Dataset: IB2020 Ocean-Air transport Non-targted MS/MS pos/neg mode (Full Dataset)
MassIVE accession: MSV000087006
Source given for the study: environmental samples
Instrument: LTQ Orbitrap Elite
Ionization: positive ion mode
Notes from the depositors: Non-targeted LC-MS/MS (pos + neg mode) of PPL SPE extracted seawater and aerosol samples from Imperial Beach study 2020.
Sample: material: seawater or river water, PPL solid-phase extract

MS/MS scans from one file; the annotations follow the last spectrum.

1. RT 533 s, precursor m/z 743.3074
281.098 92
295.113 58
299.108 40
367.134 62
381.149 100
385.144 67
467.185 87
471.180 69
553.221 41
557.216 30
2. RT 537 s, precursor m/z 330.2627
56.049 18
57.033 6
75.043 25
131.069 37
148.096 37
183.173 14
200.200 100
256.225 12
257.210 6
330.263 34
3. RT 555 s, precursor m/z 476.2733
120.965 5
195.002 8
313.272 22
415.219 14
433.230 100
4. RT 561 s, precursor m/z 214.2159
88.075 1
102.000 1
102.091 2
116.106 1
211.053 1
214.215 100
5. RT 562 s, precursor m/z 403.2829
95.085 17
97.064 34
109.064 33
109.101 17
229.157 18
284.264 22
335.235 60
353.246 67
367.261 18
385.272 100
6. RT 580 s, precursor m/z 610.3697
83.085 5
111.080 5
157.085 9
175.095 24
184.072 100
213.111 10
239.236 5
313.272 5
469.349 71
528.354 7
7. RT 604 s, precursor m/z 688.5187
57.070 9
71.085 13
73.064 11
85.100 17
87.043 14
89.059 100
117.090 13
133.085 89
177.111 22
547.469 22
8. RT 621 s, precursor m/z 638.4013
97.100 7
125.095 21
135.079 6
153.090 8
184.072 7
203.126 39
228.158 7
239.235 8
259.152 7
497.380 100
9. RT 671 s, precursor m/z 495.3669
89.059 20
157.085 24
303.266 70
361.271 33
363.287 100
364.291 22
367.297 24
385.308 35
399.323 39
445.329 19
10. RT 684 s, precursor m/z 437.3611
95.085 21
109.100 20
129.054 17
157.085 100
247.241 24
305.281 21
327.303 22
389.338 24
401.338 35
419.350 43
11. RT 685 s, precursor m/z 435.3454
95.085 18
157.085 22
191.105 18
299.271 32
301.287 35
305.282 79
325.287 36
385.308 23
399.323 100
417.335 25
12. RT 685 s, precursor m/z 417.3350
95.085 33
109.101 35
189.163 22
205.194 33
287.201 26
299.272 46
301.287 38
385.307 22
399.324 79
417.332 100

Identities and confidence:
1 (743.3074): C33H52NaO17+; most likely C33H52O17 as [M+Na]+. No structure assigned. Likely class: Carboxylic acids and derivatives.
Possible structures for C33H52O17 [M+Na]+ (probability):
  COC(=O)CC(C)OC(=O)CC(C)OC(=O)CC(C)OC(=O)CC(C)OC(=O)CC(C)OC(=O)CC(C)OC(=O)CC(C)OC(=O)CC(C)O (in silico) 0.16
  none of these 0.84
Annotated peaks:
  281.098 = C12H18NaO6+
  295.113 = C13H20NaO6+
  299.108 = C12H20NaO7+
  367.134 = C16H24NaO8+
  381.149 = C17H26NaO8+
  385.144 = C16H26NaO9+
  467.185 = C21H32NaO10+
  471.180 = C20H32NaO11+
  553.221 = C25H38NaO12+
  557.216 = C24H38NaO13+
2 (330.2627): The ion is C18H36NO4+.
Annotated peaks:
  56.049 = C3H6N+
  57.033 = C3H5O+
  75.043 = C3H7O2+
  131.069 = C6H11O3+
  148.096 = C6H14NO3+
  183.173 = C12H23O+
  200.200 = C12H26NO+
  256.225 = C15H30NO2+ (loss of C3H6O2)
  257.210 = C15H29O3+ (loss of C3H7NO)
  330.263 = precursor
3 (476.2733): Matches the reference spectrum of LPE 16:0: C21H44NO7P, ion [M+Na]+. The spectrum gives chain length, not branching or attachment site. Belongs to lysophosphatidylethanolamine.
Annotated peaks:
  195.002 = C3H9NaO6P+
  313.272 = C19H37O3+
  415.219 = C19H37NaO6P+ (loss of C2H7NO)
  433.230 = C19H39NaO7P+ (loss of C2H5N)
4 (214.2159): C13H28NO+; most likely C13H27NO as [M+H]+. No structure assigned. Likely class: Fatty Acyls.
Possible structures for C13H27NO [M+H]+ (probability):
  Tridecanamide, CCCCCCCCCCCCC(N)=O 0.13
  N-methyldodecanamide, CCCCCCCCCCCC(=O)NC 0.09
  none of these 0.78
Annotated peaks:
  88.075 = C4H10NO+
  102.091 = C5H12NO+
  116.106 = C6H14NO+ (loss of C7H14)
  214.215 = precursor
5 (403.2829): No annotation.
6 (610.3697): The ion is C29H57NO10P+. Likely class: Glycerophospholipids.
Annotated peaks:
  83.085 = C6H11+
  111.080 = C7H11O+
  157.085 = C8H13O3+
  175.095 = C8H15O4+
  184.072 = C5H15NO4P+
  213.111 = C11H17O4+
  239.236 = C16H31O+
  313.272 = C19H37O3+
  469.349 = C27H49O6+
7 (688.5187): C34H74NO12+; most likely C34H70O12 as [M+NH4]+. No structure assigned. Likely class: Organooxygen compounds.
Possible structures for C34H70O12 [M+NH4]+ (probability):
  CCCCCCCCCCCCOCCOCCOCCOCCOCCOCCOCCOCCOCCOCCOCCO 0.50
  none of these 0.50
Annotated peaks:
  57.070 = C4H9+
  71.085 = C5H11+
  73.064 = C4H9O+
  85.100 = C6H13+
  87.043 = C4H7O2+
  89.059 = C4H9O2+
  117.090 = C6H13O2+
  133.085 = C6H13O3+
  177.111 = C8H17O4+
8 (638.4013): The ion is C31H61NO10P+. Likely class: Glycerophospholipids.
Annotated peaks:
  97.100 = C7H13+
  125.095 = C8H13O+
  135.079 = C9H11O+
  153.090 = C9H13O2+
  184.072 = C5H15NO4P+
  203.126 = C10H19O4+
  228.158 = C12H22NO3+
  239.235 = C16H31O+
  259.152 = C13H23O5+
  497.380 = C29H53O6+
9 (495.3669): C29H51O6+; most likely C29H50O6 as [M+H]+. No structure assigned.
Annotated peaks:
  157.085 = C8H13O3+
  303.266 = C21H35O+
  361.271 = C23H37O3+
  363.287 = C23H39O3+
  367.297 = C26H39O+
  385.308 = C26H41O2+
  399.323 = C27H43O2+ (loss of C2H8O4)
  445.329 = C28H45O4+ (loss of CH6O2)
10 (437.3611): The ion is C27H49O4+.
Annotated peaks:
  95.085 = C7H11+
  109.100 = C8H13+
  129.054 = C6H9O3+
  157.085 = C8H13O3+
  247.241 = C18H31+
  305.281 = C21H37O+
  327.303 = C24H39+
  389.338 = C26H45O2+ (loss of CH4O2)
  401.338 = C27H45O2+ (loss of 2 H2O)
  419.350 = C27H47O3+ (loss of H2O)
11 (435.3454): The ion is C27H47O4+.
Annotated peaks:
  95.085 = C7H11+
  157.085 = C8H13O3+
  191.105 = C12H15O2+
  299.271 = C22H35+
  301.287 = C22H37+
  305.282 = C21H37O+
  325.287 = C24H37+
  385.308 = C26H41O2+ (loss of CH6O2)
  399.323 = C27H43O2+ (loss of 2 H2O)
  417.335 = C27H45O3+ (loss of H2O)
12 (417.3350): The ion is C27H45O3+. Co-elutes with 11, which gives this ion as a fragment: possibly formed in the source.
Annotated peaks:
  95.085 = C7H11+
  109.101 = C8H13+
  189.163 = C14H21+
  205.194 = C15H25+
  299.272 = C22H35+
  301.287 = C22H37+
  385.307 = C26H41O2+ (loss of CH4O)
  399.324 = C27H43O2+ (loss of H2O)
  417.332 = precursor
